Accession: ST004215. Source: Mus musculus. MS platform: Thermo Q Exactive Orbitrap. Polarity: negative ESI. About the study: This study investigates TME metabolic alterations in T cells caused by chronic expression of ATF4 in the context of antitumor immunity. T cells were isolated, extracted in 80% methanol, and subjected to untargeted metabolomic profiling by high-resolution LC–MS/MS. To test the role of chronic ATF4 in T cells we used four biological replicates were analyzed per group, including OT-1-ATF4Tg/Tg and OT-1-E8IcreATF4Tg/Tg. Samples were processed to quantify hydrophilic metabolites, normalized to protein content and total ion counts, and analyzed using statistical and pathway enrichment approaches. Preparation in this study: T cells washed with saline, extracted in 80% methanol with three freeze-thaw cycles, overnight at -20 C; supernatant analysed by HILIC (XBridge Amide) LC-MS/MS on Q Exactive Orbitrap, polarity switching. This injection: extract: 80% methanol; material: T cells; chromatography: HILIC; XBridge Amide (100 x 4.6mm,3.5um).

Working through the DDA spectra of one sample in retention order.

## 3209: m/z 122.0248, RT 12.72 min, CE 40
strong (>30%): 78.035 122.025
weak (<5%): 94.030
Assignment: Likely formula C6H5NO2 ([M-H]-, ion C6H4NO2-). Likely class: Pyridines and derivatives. Estimated probability 0.99.
Assigned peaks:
78.035 C5H4N-
122.025 C6H4NO2- precursor
Ranked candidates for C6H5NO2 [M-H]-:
nicotinic acid, O=C(O)c1cccnc1 0.18
Isonicotinic acid, O=C(O)c1ccncc1 0.10
something else 0.72

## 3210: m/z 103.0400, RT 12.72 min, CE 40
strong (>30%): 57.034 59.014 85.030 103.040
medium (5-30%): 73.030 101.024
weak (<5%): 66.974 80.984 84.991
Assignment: Composition C4H7O3-; not identified further. Estimated probability 1.00.
Assigned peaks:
57.034 C3H5O-
59.014 C2H3O2-
73.030 C3H5O2-
85.030 C4H5O2-
103.040 C4H7O3- precursor

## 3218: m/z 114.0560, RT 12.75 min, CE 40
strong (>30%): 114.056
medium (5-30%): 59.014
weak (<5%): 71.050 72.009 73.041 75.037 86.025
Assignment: Likely formula C5H9NO2 ([M-H]-, ion C5H8NO2-). Estimated probability 0.98.
Assigned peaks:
59.014 C2H3O2-
71.050 C4H7O-
72.009 C2H2NO2-
86.025 C3H4NO2-
114.056 C5H8NO2- precursor
Ranked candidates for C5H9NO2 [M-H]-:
Proline, O=C(O)C1CCCN1 0.18
3-ethylaziridine-2-carboxylic acid, CCC1NC1C(=O)O 0.09
N-Allylglycine, C=CCNCC(=O)O 0.03
something else 0.70

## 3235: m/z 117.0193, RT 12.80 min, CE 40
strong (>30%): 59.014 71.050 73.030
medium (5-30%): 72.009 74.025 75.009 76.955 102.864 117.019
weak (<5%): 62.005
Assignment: Composition C4H5O4-; not identified further. Estimated probability 1.00.
Assigned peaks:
59.014 C2H3O2-
73.030 C3H5O2-
75.009 C2H3O3-
117.019 C4H5O4- precursor

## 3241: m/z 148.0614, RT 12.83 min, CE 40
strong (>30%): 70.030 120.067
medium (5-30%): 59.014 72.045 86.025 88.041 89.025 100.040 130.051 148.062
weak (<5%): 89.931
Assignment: Composition C5H10NO4-; not identified further. Estimated probability 1.00.
Assigned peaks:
59.014 C2H3O2-
70.030 C3H4NO-
72.045 C3H6NO-
86.025 C3H4NO2-
88.041 C3H6NO2-
89.025 C3H5O3-
100.040 C4H6NO2-
120.067 C4H10NO3-
130.051 C5H8NO3-
148.062 C5H10NO4- precursor

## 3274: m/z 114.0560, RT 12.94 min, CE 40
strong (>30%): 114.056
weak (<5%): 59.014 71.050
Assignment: Likely formula C5H9NO2 ([M-H]-, ion C5H8NO2-). Estimated probability 0.90.
Assigned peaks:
59.014 C2H3O2-
71.050 C4H7O-
114.056 C5H8NO2- precursor

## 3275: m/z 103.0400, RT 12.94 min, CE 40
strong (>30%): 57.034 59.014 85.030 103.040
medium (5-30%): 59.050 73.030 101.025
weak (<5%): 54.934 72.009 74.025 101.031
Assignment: Composition C4H7O3-; not identified further. Estimated probability 1.00.
Assigned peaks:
57.034 C3H5O-
59.014 C2H3O2-
59.050 C3H7O-
73.030 C3H5O2-
85.030 C4H5O2-
103.040 C4H7O3- precursor

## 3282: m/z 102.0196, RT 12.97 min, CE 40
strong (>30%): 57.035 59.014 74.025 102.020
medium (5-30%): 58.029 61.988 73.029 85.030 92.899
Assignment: Composition C3H4NO3-; not identified further. Likely class: Carboxylic acids and derivatives. Estimated probability 1.00.
Assigned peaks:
58.029 C2H4NO-
59.014 C2H3O2-
74.025 C2H4NO2-
102.020 C3H4NO3- precursor

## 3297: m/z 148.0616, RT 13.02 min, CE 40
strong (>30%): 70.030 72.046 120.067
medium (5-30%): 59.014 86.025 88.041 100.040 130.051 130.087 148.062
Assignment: Composition C5H10NO4-; not identified further. Estimated probability 1.00.
Assigned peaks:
59.014 C2H3O2-
70.030 C3H4NO-
72.046 C3H6NO-
86.025 C3H4NO2-
88.041 C3H6NO2-
100.040 C4H6NO2-
120.067 C4H10NO3-
130.051 C5H8NO3-
148.062 C5H10NO4- precursor

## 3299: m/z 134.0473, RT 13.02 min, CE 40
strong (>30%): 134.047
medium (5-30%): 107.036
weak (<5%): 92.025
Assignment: Composition C5H4N5-; not identified further. Estimated probability 1.00.
Assigned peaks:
92.025 C4H2N3-
107.036 C4H3N4-
134.047 C5H4N5- precursor

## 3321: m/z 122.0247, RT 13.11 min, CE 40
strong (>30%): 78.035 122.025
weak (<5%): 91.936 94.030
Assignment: Likely formula C6H5NO2 ([M-H]-, ion C6H4NO2-). Estimated probability 0.97.
Assigned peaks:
78.035 C5H4N-
122.025 C6H4NO2- precursor

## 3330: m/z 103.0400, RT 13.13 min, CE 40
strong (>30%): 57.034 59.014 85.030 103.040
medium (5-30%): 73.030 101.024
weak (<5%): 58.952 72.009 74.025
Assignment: Composition C4H7O3-; not identified further. Estimated probability 1.00.
Assigned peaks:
57.034 C3H5O-
59.014 C2H3O2-
73.030 C3H5O2-
85.030 C4H5O2-
103.040 C4H7O3- precursor

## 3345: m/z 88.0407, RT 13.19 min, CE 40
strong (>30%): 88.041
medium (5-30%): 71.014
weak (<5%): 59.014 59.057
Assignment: Composition C3H6NO2-; not identified further. Estimated probability 0.92.
Assigned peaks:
59.014 C2H3O2-
71.014 C3H3O2-
88.041 C3H6NO2- precursor

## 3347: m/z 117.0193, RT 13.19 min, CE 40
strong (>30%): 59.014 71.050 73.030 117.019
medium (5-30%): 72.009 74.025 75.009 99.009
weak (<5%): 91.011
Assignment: Composition C4H5O4-; not identified further. Estimated probability 1.00.
Assigned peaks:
59.014 C2H3O2-
73.030 C3H5O2-
75.009 C2H3O3-
99.009 C4H3O3-
117.019 C4H5O4- precursor

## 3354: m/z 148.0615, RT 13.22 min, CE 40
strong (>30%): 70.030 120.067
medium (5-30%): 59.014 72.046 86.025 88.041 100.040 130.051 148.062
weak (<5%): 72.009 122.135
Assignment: Composition C5H10NO4-; not identified further. Estimated probability 1.00.
Assigned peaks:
59.014 C2H3O2-
70.030 C3H4NO-
72.009 C2H2NO2-
72.046 C3H6NO-
86.025 C3H4NO2-
88.041 C3H6NO2-
100.040 C4H6NO2-
120.067 C4H10NO3-
130.051 C5H8NO3-
148.062 C5H10NO4- precursor

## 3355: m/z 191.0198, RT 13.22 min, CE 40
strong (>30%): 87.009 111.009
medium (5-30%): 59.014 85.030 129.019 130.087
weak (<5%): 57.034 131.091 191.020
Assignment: Neutral formula C6H8O7 ([M-H]-); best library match Citric acid, SMILES O=C(O)CC(O)(CC(=O)O)C(=O)O. Class: Organic acids and derivatives > Carboxylic acids and derivatives.
Assigned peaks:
57.034 C3H5O-
59.014 C2H3O2- acetate or sugar cross-ring ion
85.030 C4H5O2-
87.009 C3H3O3-
111.009 C5H3O3-
129.019 C5H5O4-
191.020 C6H7O7- precursor

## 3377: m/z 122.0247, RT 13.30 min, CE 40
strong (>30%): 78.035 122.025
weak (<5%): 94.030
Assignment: Likely formula C6H5NO2 ([M-H]-, ion C6H4NO2-). Likely class: Pyridines and derivatives. Estimated probability 0.99.
Assigned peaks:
78.035 C5H4N-
94.030 C5H4NO-
122.025 C6H4NO2- precursor
Ranked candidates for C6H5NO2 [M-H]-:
nicotinic acid, O=C(O)c1cccnc1 0.18
Isonicotinic acid, O=C(O)c1ccncc1 0.10
something else 0.72

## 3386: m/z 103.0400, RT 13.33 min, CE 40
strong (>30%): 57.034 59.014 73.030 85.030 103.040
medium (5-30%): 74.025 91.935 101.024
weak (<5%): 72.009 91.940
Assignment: Composition C4H7O3-; not identified further. Estimated probability 1.00.
Assigned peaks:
57.034 C3H5O-
59.014 C2H3O2-
73.030 C3H5O2-
85.030 C4H5O2-
103.040 C4H7O3- precursor

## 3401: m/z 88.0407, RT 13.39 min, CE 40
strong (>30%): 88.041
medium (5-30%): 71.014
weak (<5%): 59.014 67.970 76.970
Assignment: Composition C3H6NO2-; not identified further. Estimated probability 0.95.
Assigned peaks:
59.014 C2H3O2-
71.014 C3H3O2-
88.041 C3H6NO2- precursor

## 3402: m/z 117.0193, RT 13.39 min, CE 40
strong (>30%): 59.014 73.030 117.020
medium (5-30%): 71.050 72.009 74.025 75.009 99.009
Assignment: Composition C4H5O4-; not identified further. Estimated probability 1.00.
Assigned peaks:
59.014 C2H3O2-
73.030 C3H5O2-
75.009 C2H3O3-
99.009 C4H3O3-
117.020 C4H5O4- precursor
